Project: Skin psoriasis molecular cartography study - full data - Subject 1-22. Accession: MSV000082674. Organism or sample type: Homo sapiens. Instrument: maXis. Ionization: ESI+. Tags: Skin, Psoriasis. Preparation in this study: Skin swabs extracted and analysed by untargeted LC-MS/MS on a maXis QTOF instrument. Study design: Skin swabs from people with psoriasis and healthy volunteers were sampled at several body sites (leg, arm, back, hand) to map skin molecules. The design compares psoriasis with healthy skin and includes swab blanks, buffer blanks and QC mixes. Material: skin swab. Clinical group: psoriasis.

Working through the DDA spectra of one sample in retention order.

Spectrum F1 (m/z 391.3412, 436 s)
89.059 0.15; 97.100 0.06; 107.068 0.07; 113.133 0.04 "C8H17+"; 133.084 0.24; 134.093 0.06; 151.100 0.04; 177.114 0.11; 195.123 0.88 "C8H19O5+"; 196.124 0.08; 197.225 0.06 "C14H29+"; 241.249 0.04; 285.279 0.08 "C18H37O2+"; 391.343 1.00 "C22H47O5+ precursor"
Interpretation: Likely formula C22H46O5 ([M+H]+, ion C22H47O5+). Confidence 0.96.
Ranked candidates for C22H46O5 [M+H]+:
- 2-[2-[2-(2-tetradecoxyethoxy)ethoxy]ethoxy]ethanol, CCCCCCCCCCCCCCOCCOCCOCCOCCO 0.48
- not listed 0.52

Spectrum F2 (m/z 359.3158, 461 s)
95.085 0.06 "C7H11+"; 97.100 0.05 "C7H13+"; 109.101 0.09 "C8H13+"; 111.118 0.07; 249.262 0.07; 267.269 1.00 "C18H35O+"; 268.274 0.14; 285.279 0.06 "C18H37O2+"; 341.305 0.83 "C21H41O3+"; 342.308 0.17
Interpretation: Ion formula C21H43O4+; adduct and structure open. Confidence 1.00.

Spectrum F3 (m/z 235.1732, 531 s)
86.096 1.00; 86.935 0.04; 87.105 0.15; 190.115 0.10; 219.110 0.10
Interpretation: No annotation.

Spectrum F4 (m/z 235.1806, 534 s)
86.096 0.11 "C5H12N+"; 87.100 0.02; 148.005 0.01; 235.180 1.00 "C14H23N2O+ precursor"
Interpretation: Likely formula C14H22N2O ([M+H]+, ion C14H23N2O+). Confidence 0.91.
